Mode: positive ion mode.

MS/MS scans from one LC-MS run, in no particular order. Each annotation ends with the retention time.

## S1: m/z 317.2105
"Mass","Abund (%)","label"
"317.210","100","precursor"
"299.200","12",""
"261.147","8",""
"197.133","6","C15H17+ (loss of C5H12O3)"
"173.132","9","C13H17+ (loss of C7H12O3)"
"171.117","4","C13H15+ (loss of C7H14O3)"
"161.096","11","C11H13O+ (loss of C9H16O2)"
"159.117","10","C12H15+ (loss of C8H14O3)"
"145.101","10",""
"135.116","4","C10H15+ (loss of C10H14O3)"
"135.080","4","C9H11O+ (loss of C11H18O2)"
"133.101","10","C10H13+ (loss of C10H16O3)"
"131.085","4","C10H11+ (loss of C10H18O3)"
"123.116","6","C9H15+ (loss of C11H14O3)"
"121.101","10","C9H13+ (loss of C11H16O3)"
"119.085","7","C9H11+ (loss of C11H18O3)"
"109.101","14","C8H13+"
"107.085","11","C8H11+"
"105.070","9","C8H9+"
"95.085","10","C7H11+"
"93.069","8","C7H9+"
"81.070","14","C6H9+"
Call: Formula C20H28O3, ion [M+H]+. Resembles 7-ethenyl-1,4a,7-trimethyl-6-oxo-2,3,4,8,8a,9,10,10a-octahydrophenanthrene-1-carboxylic acid (CC1(C=C)CC2CCC3C(C)(C(=O)O)CCCC3(C)C2=CC1=O) but not peak for peak; possibly an isomer. Ambiguous: C=CC1(C)CC2=C(CC1=O)C1(C)CCCC(C)(C(=O)O)C1CC2 fits too. Compound class: Lipids and lipid-like molecules > Prenol lipids. tR 10.7 min.

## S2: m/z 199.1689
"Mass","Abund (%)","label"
"181.158","30","C12H21O+ (loss of H2O)"
"163.148","100","C12H19+ (loss of 2 H2O)"
"139.112","10","C9H15O+ (loss of C3H8O)"
"135.117","14","C10H15+ (loss of C2H8O2)"
"125.096","21","C8H13O+ (loss of C4H10O)"
"123.117","11","C9H15+ (loss of C3H8O2)"
"121.101","40","C9H13+ (loss of C3H10O2)"
"115.075","5","C6H11O2+ (loss of C6H12)"
"111.117","5","C8H15+ (loss of C4H8O2)"
"111.080","20","C7H11O+ (loss of C5H12O)"
"109.101","14","C8H13+ (loss of C4H10O2)"
"107.085","56","C8H11+ (loss of C4H12O2)"
"97.101","60","C7H13+ (loss of C5H10O2)"
"97.065","25","C6H9O+ (loss of C6H14O)"
"95.085","34","C7H11+ (loss of C5H12O2)"
"93.070","27","C7H9+ (loss of C5H14O2)"
"85.101","8","C6H13+ (loss of C6H10O2)"
"85.065","7","C5H9O+ (loss of C7H14O)"
"83.086","74","C6H11+ (loss of C6H12O2)"
"83.049","6","C5H7O+ (loss of C7H16O)"
"81.070","49","C6H9+ (loss of C6H14O2)"
"79.054","11","C6H7+ (loss of C6H16O2)"
Call: [M+H-H2O]+, C12H24O3, CCCCCCCCCC(O)CC(=O)O, 3-hydroxylauric acid [level 2] Chain, branch and double-bond positions are not determined. (Organic acids and derivatives > Hydroxy acids and derivatives). tR 10.1 min.

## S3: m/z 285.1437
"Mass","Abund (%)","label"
"285.144","100","precursor"
"270.121","13","C12H18N2O5+•"
"268.118","2",""
"268.082","2",""
"267.132","5",""
"267.097","4",""
"250.071","2",""
"245.113","3",""
"241.082","16","C10H13N2O5+ (loss of C3H8)"
"239.104","4",""
"226.131","10","C11H18N2O3+•"
"222.076","2",""
"203.069","2",""
"197.092","28","C9H13N2O3+ (loss of C4H8O2)"
"195.113","2","C10H15N2O2+ (loss of C3H6O3)"
"178.086","2",""
"175.075","2",""
"152.070","2",""
"151.075","2",""
"140.071","1",""
"137.059","1",""
"119.085","2",""
Call: [M+H]+ of C13H20N2O5; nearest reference CCC=NC1=C(OC)C(=NCC(=O)O)CC(O)(CO)C1, or a close isomer. The isomer Palythene (CC=CNC1=C(OC)C(=NCC(=O)O)CC(O)(CO)C1) fits about as well. tR 1.4 min.

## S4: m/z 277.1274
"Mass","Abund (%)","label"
"203.091","4","C9H15O5+ (loss of C3H6O2)"
"157.049","100","C7H9O4+ (loss of C5H12O3)"
"139.002","4",""
"133.049","17","C5H9O4+ (loss of C7H12O3)"
"129.018","10","C5H5O4+ (loss of C7H16O3)"
"115.039","4","C5H7O3+ (loss of C7H14O4)"
"105.018","7","C3H5O4+ (loss of C9H16O3)"
Call: C12H20O7, seen as [M+H]+. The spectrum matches Triethyl citrate, CCOC(=O)CC(O)(CC(=O)OCC)C(=O)OCC (MSI level 2). Class: Carboxylic acids and derivatives. tR 6.8 min.

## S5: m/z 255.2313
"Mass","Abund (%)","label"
"255.232","28","precursor"
"219.211","30",""
"195.138","14",""
"177.164","41","C13H21+ (loss of C3H10O2)"
"163.148","30",""
"157.101","10",""
"149.132","32",""
"137.132","37","C10H17+ (loss of C6H14O2)"
"135.117","33","C10H15+ (loss of C6H16O2)"
"127.112","12","C8H15O+ (loss of C8H16O)"
"123.117","100","C9H15+ (loss of C7H16O2)"
"121.101","41","C9H13+ (loss of C7H18O2)"
"113.096","10","C7H13O+ (loss of C9H18O)"
"111.117","17","C8H15+ (loss of C8H16O2)"
"109.101","95","C8H13+ (loss of C8H18O2)"
"107.085","36","C8H11+ (loss of C8H20O2)"
"97.101","26","C7H13+ (loss of C9H18O2)"
"95.085","91","C7H11+ (loss of C9H20O2)"
"93.070","21","C7H9+ (loss of C9H22O2)"
"85.065","15","C5H9O+ (loss of C11H22O)"
"83.085","32","C6H11+ (loss of C10H20O2)"
"81.070","40","C6H9+ (loss of C10H22O2)"
Call: Tentative: FA 16:1 (C16H30O2, [M+H]+). Belongs to fatty acid. tR 10.3 min.
